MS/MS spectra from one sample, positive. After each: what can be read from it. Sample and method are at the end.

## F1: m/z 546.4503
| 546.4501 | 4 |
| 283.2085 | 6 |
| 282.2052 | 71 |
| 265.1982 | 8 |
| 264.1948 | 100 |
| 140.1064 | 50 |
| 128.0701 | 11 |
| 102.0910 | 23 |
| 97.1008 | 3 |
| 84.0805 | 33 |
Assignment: The ion is C34H60NO4+. Confidence 0.95. Observed at 597 s.
Peaks: 84.0805 C5H10N+; 102.0910 C5H12NO+; 128.0701 C6H10NO2+; 140.1064 C8H14NO+; 264.1948 C16H26NO2+; 282.2052 C16H28NO3+; 546.4501 C34H60NO4+ precursor

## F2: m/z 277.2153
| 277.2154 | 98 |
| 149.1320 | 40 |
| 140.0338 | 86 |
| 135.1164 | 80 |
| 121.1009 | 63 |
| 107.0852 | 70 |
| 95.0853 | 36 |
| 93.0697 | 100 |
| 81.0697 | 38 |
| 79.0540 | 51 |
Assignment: The ion is C18H29O2+. Confidence 1.00. Observed at 584 s.
Peaks: 79.0540 C6H7+; 81.0697 C6H9+; 93.0697 C7H9+; 95.0853 C7H11+; 107.0852 C8H11+; 121.1009 C9H13+; 135.1164 C10H15+; 149.1320 C11H17+; 277.2154 C18H29O2+ precursor

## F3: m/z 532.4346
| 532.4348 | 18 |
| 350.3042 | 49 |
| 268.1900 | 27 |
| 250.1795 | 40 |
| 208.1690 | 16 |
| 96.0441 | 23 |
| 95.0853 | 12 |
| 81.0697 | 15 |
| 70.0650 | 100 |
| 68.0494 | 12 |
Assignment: The ion is C33H58NO4+. Confidence 0.98. Observed at 586 s.
Peaks: 68.0494 C4H6N+; 70.0650 C4H8N+; 81.0697 C6H9+; 95.0853 C7H11+; 96.0441 C5H6NO+; 208.1690 C13H22NO+; 250.1795 C15H24NO2+; 268.1900 C15H26NO3+; 350.3042 C22H40NO2+; 532.4348 C33H58NO4+ precursor

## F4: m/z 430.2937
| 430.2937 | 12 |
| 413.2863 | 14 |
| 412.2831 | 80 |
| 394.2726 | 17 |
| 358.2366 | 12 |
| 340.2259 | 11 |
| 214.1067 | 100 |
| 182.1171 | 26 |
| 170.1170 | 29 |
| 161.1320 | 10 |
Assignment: C26H39NO4, [M+H]+, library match (level 2). SMILES CCC(C)c1c(O)c(C(=O)C2C3C(C)CC(C)CC3C=CC2C2(C)OC2C)c(O)n1C. Observed at 588 s.
Peaks: 161.1320 C12H17+; 170.1170 C9H16NO2+; 182.1171 C10H16NO2+; 214.1067 C10H16NO4+; 340.2259 C22H30NO2+ loss of C4H10O2; 358.2366 C22H32NO3+ loss of C4H8O; 394.2726 C26H36NO2+ loss of 2 H2O; 412.2831 C26H38NO3+ loss of H2O; 430.2937 C26H40NO4+ precursor

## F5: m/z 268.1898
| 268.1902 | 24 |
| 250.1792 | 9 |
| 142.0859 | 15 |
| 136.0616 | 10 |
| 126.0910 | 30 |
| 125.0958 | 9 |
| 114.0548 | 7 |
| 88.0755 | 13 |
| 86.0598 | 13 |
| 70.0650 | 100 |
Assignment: The ion is C15H26NO3+. May be an in-source fragment. Confidence 1.00. Observed at 606 s.
Peaks: 70.0650 C4H8N+; 86.0598 C4H8NO+; 88.0755 C4H10NO+; 114.0548 C5H8NO2+; 125.0958 C8H13O+; 126.0910 C7H12NO+; 142.0859 C7H12NO2+; 250.1792 C15H24NO2+ loss of H2O; 268.1902 C15H26NO3+ precursor

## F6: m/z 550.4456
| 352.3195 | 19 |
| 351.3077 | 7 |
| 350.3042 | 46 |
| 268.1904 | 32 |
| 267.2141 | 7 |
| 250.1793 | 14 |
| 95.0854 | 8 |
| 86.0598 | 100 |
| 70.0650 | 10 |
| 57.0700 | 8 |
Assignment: Ion formula probably C33H60NO5+. Another ion of the same compound would help confirm this. Confidence 0.60. Observed at 592 s.
Peaks: 57.0700 C4H9+; 70.0650 C4H8N+; 86.0598 C4H8NO+; 95.0854 C7H11+; 250.1793 C15H24NO2+; 268.1904 C15H26NO3+; 350.3042 C22H40NO2+; 352.3195 C22H42NO2+

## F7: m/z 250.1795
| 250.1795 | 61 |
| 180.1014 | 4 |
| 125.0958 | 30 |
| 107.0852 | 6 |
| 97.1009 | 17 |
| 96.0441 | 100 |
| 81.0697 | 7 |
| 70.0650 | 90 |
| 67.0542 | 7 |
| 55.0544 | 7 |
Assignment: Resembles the [M+H-H2O]+ spectrum of *N1C=CCC1 with * = one 11:1;O3 acyl chain (m/z 266.1751); the precursor differs by -O. Ion formula C15H24NO2+. Treat the relationship as a lead only. Co-elutes with F3, which gives this ion as a fragment: possibly formed in the source. Observed at 588 s.
Peaks: 55.0544 C4H7+; 67.0542 C5H7+; 70.0650 C4H8N+; 81.0697 C6H9+; 96.0441 C5H6NO+; 97.1009 C7H13+; 107.0852 C8H11+; 125.0958 C8H13O+; 180.1014 C10H14NO2+ loss of C5H10; 250.1795 C15H24NO2+ precursor

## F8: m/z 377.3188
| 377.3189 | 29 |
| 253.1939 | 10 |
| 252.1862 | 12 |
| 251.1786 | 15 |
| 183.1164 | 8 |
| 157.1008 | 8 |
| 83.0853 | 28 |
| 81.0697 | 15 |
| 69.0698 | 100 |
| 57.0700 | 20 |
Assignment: The ion is C28H41+. Confidence 1.00. Observed at 599 s.
Peaks: 57.0700 C4H9+; 69.0698 C5H9+; 81.0697 C6H9+; 83.0853 C6H11+; 157.1008 C12H13+; 183.1164 C14H15+; 251.1786 C19H23+; 252.1862 C19H24+•; 253.1939 C19H25+; 377.3189 C28H41+ precursor

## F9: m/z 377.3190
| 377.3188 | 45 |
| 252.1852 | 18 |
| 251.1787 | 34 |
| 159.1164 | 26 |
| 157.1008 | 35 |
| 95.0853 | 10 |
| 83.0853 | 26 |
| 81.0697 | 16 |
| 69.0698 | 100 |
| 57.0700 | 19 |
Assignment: The ion is C28H41+. Class: Steroids and steroid derivatives. Confidence 1.00. Observed at 587 s.
Peaks: 57.0700 C4H9+; 69.0698 C5H9+; 81.0697 C6H9+; 83.0853 C6H11+; 95.0853 C7H11+; 157.1008 C12H13+; 159.1164 C12H15+; 251.1787 C19H23+; 377.3188 C28H41+ precursor

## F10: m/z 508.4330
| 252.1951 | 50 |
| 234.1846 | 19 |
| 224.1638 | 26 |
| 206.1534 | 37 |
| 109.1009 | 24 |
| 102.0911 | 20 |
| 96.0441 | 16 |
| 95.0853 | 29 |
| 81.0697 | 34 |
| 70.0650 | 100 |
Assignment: The ion is C31H58NO4+. Confidence 0.98. Observed at 592 s.
Peaks: 70.0650 C4H8N+; 81.0697 C6H9+; 95.0853 C7H11+; 96.0441 C5H6NO+; 102.0911 C5H12NO+; 109.1009 C8H13+; 206.1534 C13H20NO+; 224.1638 C13H22NO2+; 234.1846 C15H24NO+; 252.1951 C15H26NO2+

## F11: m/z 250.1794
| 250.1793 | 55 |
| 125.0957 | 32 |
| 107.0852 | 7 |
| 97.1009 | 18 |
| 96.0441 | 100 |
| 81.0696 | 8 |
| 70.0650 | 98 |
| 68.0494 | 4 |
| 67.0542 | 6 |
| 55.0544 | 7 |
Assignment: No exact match. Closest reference: *N1C=CCC1 with * = one 11:1;O3 acyl chain ([M+H-H2O]+ 266.1751), shifted by -15.9949 (-O). That gives C15H24NO2+. The formula is firmer than the structure. Observed at 599 s.
Peaks: 55.0544 C4H7+; 67.0542 C5H7+; 68.0494 C4H6N+; 70.0650 C4H8N+; 81.0696 C6H9+; 96.0441 C5H6NO+; 97.1009 C7H13+; 107.0852 C8H11+; 125.0957 C8H13O+; 250.1793 C15H24NO2+ precursor

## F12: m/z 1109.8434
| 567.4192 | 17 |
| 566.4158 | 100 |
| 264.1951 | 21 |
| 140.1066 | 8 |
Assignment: No annotation. Observed at 580 s.

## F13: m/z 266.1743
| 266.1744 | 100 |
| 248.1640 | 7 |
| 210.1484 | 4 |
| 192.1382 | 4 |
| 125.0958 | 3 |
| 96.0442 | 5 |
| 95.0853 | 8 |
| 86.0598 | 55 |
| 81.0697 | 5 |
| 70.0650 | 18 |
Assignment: The ion is C15H24NO3+. Confidence 1.00. Observed at 579 s.
Peaks: 70.0650 C4H8N+; 81.0697 C6H9+; 86.0598 C4H8NO+; 95.0853 C7H11+; 96.0442 C5H6NO+; 125.0958 C8H13O+; 192.1382 C12H18NO+ loss of C3H6O2; 210.1484 C12H20NO2+ loss of C3H4O; 248.1640 C15H22NO2+ loss of H2O; 266.1744 C15H24NO3+ precursor

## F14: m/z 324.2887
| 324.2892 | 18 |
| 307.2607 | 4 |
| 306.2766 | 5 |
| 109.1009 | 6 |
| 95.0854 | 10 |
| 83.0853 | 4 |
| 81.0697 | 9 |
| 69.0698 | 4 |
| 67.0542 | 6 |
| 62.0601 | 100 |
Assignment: Lipid NAE 18:2 (C20H37NO2, [M+H]+); chains and positions are not fixed. Confidence 0.98. Observed at 588 s.
Peaks: 62.0601 C2H8NO+; 67.0542 C5H7+; 69.0698 C5H9+; 81.0697 C6H9+; 83.0853 C6H11+; 95.0854 C7H11+; 109.1009 C8H13+; 324.2892 C20H38NO2+ precursor

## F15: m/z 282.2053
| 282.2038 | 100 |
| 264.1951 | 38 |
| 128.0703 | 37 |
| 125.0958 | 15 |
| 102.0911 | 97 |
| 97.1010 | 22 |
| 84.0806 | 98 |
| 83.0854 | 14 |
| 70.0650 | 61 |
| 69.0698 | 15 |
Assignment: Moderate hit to 1-[2-(hydroxymethyl)pyrrolidin-1-yl]-2-methyldec-8-ene-1,3-dione, CC=CCCCCC(=O)C(C)C(=O)N1CCCC1CO; C16H27NO3 as [M+H]+. The formula is firmer than the structure. (Pyrrolidines). Observed at 603 s.
Peaks: 69.0698 C5H9+; 84.0806 C5H10N+; 97.1010 C7H13+; 102.0911 C5H12NO+; 125.0958 C8H13O+; 128.0703 C6H10NO2+; 264.1951 C16H26NO2+ loss of H2O; 282.2038 C16H28NO3+ precursor

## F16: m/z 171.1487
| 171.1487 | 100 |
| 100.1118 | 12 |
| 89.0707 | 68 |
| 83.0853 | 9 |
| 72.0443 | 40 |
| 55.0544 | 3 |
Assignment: Ion C9H19N2O+, likely [M+H]+ of C9H18N2O; structure open. Confidence 0.89. Observed at 590 s.
Chance of each structure for C9H18N2O [M+H]+: 3-Cyclohexyl-1,1-dimethylurea, CN(C)C(=O)NC1CCCCC1, p=0.28; other, p=0.72
Peaks: 55.0544 C4H7+; 72.0443 C3H6NO+ loss of C6H13N; 83.0853 C6H11+ loss of C3H8N2O; 89.0707 C3H9N2O+ loss of C6H10; 100.1118 C6H14N+ loss of C3H5NO; 171.1487 C9H19N2O+ precursor

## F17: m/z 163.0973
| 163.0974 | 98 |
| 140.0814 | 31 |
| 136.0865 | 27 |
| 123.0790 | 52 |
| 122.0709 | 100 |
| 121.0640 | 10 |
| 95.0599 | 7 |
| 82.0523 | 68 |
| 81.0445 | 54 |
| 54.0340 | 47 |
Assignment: The ion is C8H11N4+. Confidence 1.00. Observed at 600 s.
Peaks: 54.0340 C3H4N+; 81.0445 C4H5N2+ loss of C4H6N2; 95.0599 C5H7N2+ loss of C3H4N2; 122.0709 C6H8N3+ loss of C2H3N; 123.0790 C6H9N3+•; 136.0865 C7H10N3+ loss of HCN; 163.0974 C8H11N4+ precursor

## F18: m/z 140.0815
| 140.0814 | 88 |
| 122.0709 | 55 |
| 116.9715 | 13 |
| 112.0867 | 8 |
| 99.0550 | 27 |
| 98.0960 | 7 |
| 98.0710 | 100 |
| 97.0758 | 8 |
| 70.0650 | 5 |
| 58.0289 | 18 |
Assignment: Ion C6H10N3O+, likely [M+H]+ of C6H9N3O; structure open. Confidence 0.85. Observed at 595 s.
Peaks: 58.0289 C2H4NO+ loss of C4H6N2; 70.0650 C4H8N+ loss of C2H2N2O; 97.0758 C5H9N2+ loss of HNCO; 98.0710 C4H8N3+ loss of C2H2O; 99.0550 C4H7N2O+ loss of C2H3N; 112.0867 C5H10N3+ loss of CO; 122.0709 C6H8N3+ loss of H2O; 140.0814 C6H10N3O+ precursor

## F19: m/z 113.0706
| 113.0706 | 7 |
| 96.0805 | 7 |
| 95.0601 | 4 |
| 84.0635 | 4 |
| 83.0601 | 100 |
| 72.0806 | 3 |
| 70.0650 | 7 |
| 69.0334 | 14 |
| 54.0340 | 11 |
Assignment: The ion is C5H9N2O+. Confidence 1.00. Observed at 606 s.
Peaks: 54.0340 C3H4N+ loss of C2H5NO; 69.0334 C4H5O+ loss of CH4N2; 70.0650 C4H8N+ loss of HNCO; 83.0601 C4H7N2+ loss of CH2O; 113.0706 C5H9N2O+ precursor

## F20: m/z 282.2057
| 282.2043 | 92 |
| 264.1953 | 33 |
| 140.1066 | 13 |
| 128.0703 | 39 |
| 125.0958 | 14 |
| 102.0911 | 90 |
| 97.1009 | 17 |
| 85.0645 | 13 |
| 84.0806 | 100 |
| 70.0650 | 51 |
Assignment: Ion C16H28NO3+, likely [M+H]+ of C16H27NO3; structure open. Class: Pyrrolidines. Confidence 0.96. Observed at 581 s.
Chance of each structure for C16H27NO3 [M+H]+: CC=CCCCCC(=O)C(C)C(=O)N1CCCC1CO, p=0.25; other, p=0.75
Peaks: 70.0650 C4H8N+; 84.0806 C5H10N+; 85.0645 C5H9O+; 97.1009 C7H13+; 102.0911 C5H12NO+; 125.0958 C8H13O+; 128.0703 C6H10NO2+; 140.1066 C8H14NO+; 264.1953 C16H26NO2+ loss of H2O; 282.2043 C16H28NO3+ precursor

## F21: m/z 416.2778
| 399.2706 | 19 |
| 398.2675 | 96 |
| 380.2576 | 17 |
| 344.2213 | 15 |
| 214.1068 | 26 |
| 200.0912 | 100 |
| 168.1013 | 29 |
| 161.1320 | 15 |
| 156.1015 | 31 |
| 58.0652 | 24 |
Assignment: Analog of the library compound (CCC(C)c1c(O)c(C(=O)C2C3C(C)CC(C)CC3C=CC2C2(C)OC2C)c(O)n1C); mass difference -14.0157, -CH2. That gives C25H37NO4 ([M+H]+). Likely change: one CH2 fewer (demethylated form or lower homolog). The scaffold is a hypothesis. Observed at 603 s.
Peaks: 156.1015 C8H14NO2+; 161.1320 C12H17+; 168.1013 C9H14NO2+; 200.0912 C9H14NO4+; 214.1068 C10H16NO4+; 344.2213 C21H30NO3+ loss of C4H8O; 380.2576 C25H34NO2+ loss of 2 H2O; 398.2675 C25H36NO3+ loss of H2O

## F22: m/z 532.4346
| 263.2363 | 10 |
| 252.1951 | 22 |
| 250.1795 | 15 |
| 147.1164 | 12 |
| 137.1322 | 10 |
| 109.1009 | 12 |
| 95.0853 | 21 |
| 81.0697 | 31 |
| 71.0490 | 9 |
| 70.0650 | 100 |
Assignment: The ion is C33H58NO4+. Confidence 0.98. Observed at 600 s.
Peaks: 70.0650 C4H8N+; 71.0490 C4H7O+; 81.0697 C6H9+; 95.0853 C7H11+; 109.1009 C8H13+; 137.1322 C10H17+; 147.1164 C11H15+; 250.1795 C15H24NO2+; 252.1951 C15H26NO2+; 263.2363 C18H31O+

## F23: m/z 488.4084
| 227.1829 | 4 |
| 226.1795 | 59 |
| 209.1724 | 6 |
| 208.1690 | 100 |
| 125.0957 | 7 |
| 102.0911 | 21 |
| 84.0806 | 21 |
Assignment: Ion formula probably C31H54NO3+. Confidence 0.74. Observed at 586 s.
Peaks: 84.0806 C5H10N+; 102.0911 C5H12NO+; 125.0957 C8H13O+; 208.1690 C13H22NO+; 226.1795 C13H24NO2+

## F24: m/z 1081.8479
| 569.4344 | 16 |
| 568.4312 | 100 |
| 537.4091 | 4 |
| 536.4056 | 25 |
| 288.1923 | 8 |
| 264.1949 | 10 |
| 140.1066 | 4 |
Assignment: No annotation. Observed at 603 s.

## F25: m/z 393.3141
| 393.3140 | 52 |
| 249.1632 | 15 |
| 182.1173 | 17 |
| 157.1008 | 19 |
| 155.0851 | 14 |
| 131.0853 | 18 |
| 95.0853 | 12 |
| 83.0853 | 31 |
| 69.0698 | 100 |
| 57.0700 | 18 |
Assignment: The ion is C28H41O+. Confidence 1.00. Observed at 578 s.
Peaks: 57.0700 C4H9+; 69.0698 C5H9+; 83.0853 C6H11+; 95.0853 C7H11+; 131.0853 C10H11+; 155.0851 C12H11+; 157.1008 C12H13+; 249.1632 C19H21+; 393.3140 C28H41O+ precursor

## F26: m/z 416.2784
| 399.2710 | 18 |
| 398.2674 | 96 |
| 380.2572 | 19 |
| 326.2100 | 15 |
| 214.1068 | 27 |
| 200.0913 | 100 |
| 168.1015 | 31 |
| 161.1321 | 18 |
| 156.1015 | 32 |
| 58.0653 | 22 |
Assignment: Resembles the [M+H]+ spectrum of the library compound (CCC(C)c1c(O)c(C(=O)C2C3C(C)CC(C)CC3C=CC2C2(C)OC2C)c(O)n1C, m/z 430.2952); the precursor differs by -CH2. That gives C25H37NO4 ([M+H]+). Most simply one CH2 fewer (demethylated form or lower homolog), position undetermined. Treat the relationship as a lead only. Observed at 581 s.
Peaks: 156.1015 C8H14NO2+; 161.1321 C12H17+; 168.1015 C9H14NO2+; 200.0913 C9H14NO4+; 214.1068 C10H16NO4+; 326.2100 C21H28NO2+ loss of C4H10O2; 380.2572 C25H34NO2+ loss of 2 H2O; 398.2674 C25H36NO3+ loss of H2O

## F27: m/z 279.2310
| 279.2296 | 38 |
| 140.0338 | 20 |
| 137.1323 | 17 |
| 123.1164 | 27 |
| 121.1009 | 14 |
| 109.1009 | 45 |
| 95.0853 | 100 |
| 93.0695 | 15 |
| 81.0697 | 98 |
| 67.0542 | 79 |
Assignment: The ion is C18H31O2+. May be an in-source fragment. Confidence 1.00. Observed at 602 s.
Peaks: 67.0542 C5H7+; 81.0697 C6H9+; 93.0695 C7H9+; 95.0853 C7H11+; 109.1009 C8H13+; 121.1009 C9H13+; 123.1164 C9H15+; 137.1323 C10H17+; 279.2296 C18H31O2+ precursor

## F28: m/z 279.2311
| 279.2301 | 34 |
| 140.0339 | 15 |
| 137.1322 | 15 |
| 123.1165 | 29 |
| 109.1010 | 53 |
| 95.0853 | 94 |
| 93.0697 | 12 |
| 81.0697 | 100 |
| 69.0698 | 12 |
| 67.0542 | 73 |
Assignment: The ion is C18H31O2+. Confidence 1.00. Observed at 580 s.
Peaks: 67.0542 C5H7+; 69.0698 C5H9+; 81.0697 C6H9+; 93.0697 C7H9+; 95.0853 C7H11+; 109.1010 C8H13+; 123.1165 C9H15+; 137.1322 C10H17+; 279.2301 C18H31O2+ precursor

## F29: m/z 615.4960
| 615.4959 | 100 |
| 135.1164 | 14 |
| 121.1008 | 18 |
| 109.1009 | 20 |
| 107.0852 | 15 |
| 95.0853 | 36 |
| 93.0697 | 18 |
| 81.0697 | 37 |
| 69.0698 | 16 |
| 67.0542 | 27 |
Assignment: The ion is C39H67O5+. Class: Glycerolipids. Confidence 0.99. Observed at 591 s.
Peaks: 67.0542 C5H7+; 69.0698 C5H9+; 81.0697 C6H9+; 93.0697 C7H9+; 95.0853 C7H11+; 107.0852 C8H11+; 109.1009 C8H13+; 121.1008 C9H13+; 135.1164 C10H15+; 615.4959 C39H67O5+ precursor

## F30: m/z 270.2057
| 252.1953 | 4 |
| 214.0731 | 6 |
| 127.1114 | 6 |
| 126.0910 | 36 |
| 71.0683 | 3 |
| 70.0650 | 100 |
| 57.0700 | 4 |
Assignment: The ion is C15H28NO3+. Confidence 1.00. Observed at 583 s.
Peaks: 70.0650 C4H8N+; 126.0910 C7H12NO+; 127.1114 C8H15O+

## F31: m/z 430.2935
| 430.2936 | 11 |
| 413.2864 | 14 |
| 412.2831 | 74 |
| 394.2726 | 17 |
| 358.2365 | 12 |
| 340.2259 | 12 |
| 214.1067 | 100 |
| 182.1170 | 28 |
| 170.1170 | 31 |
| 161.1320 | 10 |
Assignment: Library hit: CCC(C)c1c(O)c(C(=O)C2C3C(C)CC(C)CC3C=CC2C2(C)OC2C)c(O)n1C; C26H39NO4; [M+H]+. Observed at 599 s.
Peaks: 161.1320 C12H17+; 170.1170 C9H16NO2+; 182.1170 C10H16NO2+; 214.1067 C10H16NO4+; 340.2259 C22H30NO2+ loss of C4H10O2; 358.2365 C22H32NO3+ loss of C4H8O; 394.2726 C26H36NO2+ loss of 2 H2O; 412.2831 C26H38NO3+ loss of H2O; 430.2936 C26H40NO4+ precursor

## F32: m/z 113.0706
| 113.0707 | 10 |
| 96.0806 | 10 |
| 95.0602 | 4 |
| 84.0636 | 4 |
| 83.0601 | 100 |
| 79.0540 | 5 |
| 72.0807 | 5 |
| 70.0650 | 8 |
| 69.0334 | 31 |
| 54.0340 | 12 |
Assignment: Ion C5H9N2O+, likely [M+H]+ of C5H8N2O; structure open. Confidence 0.92. Observed at 595 s.
Chance of each structure for C5H8N2O [M+H]+: 2H-pyrimidin-1-ylmethanol, OCN1C=CC=NC1, p=0.28; other, p=0.72
Peaks: 54.0340 C3H4N+ loss of C2H5NO; 69.0334 C4H5O+ loss of CH4N2; 70.0650 C4H8N+ loss of HNCO; 83.0601 C4H7N2+ loss of CH2O; 95.0602 C5H7N2+ loss of H2O; 113.0707 C5H9N2O+ precursor

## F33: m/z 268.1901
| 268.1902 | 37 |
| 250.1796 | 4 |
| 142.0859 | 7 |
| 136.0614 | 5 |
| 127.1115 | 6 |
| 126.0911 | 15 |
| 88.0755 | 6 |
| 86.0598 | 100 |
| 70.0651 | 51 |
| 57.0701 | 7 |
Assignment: The ion is C15H26NO3+. Confidence 1.00. Observed at 590 s.
Peaks: 57.0701 C4H9+; 70.0651 C4H8N+; 86.0598 C4H8NO+; 88.0755 C4H10NO+; 126.0911 C7H12NO+; 127.1115 C8H15O+; 142.0859 C7H12NO2+; 250.1796 C15H24NO2+ loss of H2O; 268.1902 C15H26NO3+ precursor

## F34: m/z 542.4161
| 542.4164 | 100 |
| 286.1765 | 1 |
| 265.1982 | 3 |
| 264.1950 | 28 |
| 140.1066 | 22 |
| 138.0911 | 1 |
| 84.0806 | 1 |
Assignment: Not annotated. Observed at 594 s.

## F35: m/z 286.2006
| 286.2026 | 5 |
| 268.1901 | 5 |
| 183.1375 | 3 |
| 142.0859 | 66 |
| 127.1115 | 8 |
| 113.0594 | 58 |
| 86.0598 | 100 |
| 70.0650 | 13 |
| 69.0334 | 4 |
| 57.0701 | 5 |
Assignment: The ion is C15H28NO4+. Class: Carboxylic acids and derivatives. Confidence 1.00. Observed at 588 s.
Peaks: 57.0701 C4H9+; 69.0334 C4H5O+; 70.0650 C4H8N+; 86.0598 C4H8NO+; 113.0594 C6H9O2+; 127.1115 C8H15O+; 142.0859 C7H12NO2+; 268.1901 C15H26NO3+ loss of H2O; 286.2026 C15H28NO4+ precursor

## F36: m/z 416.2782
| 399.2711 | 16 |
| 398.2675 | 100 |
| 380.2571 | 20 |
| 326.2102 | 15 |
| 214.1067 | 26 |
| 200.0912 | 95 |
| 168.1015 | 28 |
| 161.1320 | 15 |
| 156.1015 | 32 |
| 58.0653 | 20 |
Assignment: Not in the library, but it fragments like a known compound (CCC(C)c1c(O)c(C(=O)C2C3C(C)CC(C)CC3C=CC2C2(C)OC2C)c(O)n1C) offset by -14.0157 = -CH2. Formula C25H37NO4, [M+H]+. Reads as one CH2 fewer (demethylated form or lower homolog). The scaffold is a hypothesis. Observed at 592 s.
Peaks: 156.1015 C8H14NO2+; 161.1320 C12H17+; 168.1015 C9H14NO2+; 200.0912 C9H14NO4+; 214.1067 C10H16NO4+; 326.2102 C21H28NO2+ loss of C4H10O2; 380.2571 C25H34NO2+ loss of 2 H2O; 398.2675 C25H36NO3+ loss of H2O

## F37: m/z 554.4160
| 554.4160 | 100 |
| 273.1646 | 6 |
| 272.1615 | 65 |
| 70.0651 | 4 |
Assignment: The ion is C33H57NNaO4+. Another ion of the same compound would help confirm this. Confidence 0.96. Observed at 590 s.
Peaks: 70.0651 C4H8N+; 272.1615 C15H23NNaO2+; 554.4160 C33H57NNaO4+ precursor

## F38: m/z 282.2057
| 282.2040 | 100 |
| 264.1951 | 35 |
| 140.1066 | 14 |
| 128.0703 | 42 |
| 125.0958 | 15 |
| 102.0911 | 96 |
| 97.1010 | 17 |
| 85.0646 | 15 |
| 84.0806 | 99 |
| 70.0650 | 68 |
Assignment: The ion is C16H28NO3+. Confidence 1.00. Observed at 593 s.
Peaks: 70.0650 C4H8N+; 84.0806 C5H10N+; 85.0646 C5H9O+; 97.1010 C7H13+; 102.0911 C5H12NO+; 125.0958 C8H13O+; 128.0703 C6H10NO2+; 140.1066 C8H14NO+; 264.1951 C16H26NO2+ loss of H2O; 282.2040 C16H28NO3+ precursor

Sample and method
Species named by the depositors: Alternaria
MS platform: Q Exactive
Preparation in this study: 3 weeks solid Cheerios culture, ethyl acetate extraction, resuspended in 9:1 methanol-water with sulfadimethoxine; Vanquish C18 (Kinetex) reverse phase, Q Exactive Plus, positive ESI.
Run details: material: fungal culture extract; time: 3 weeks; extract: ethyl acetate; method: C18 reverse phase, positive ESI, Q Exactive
Data set: Chemical and Genetic Fungal Diversity
Keywords: LCMS, ALTERNARIA
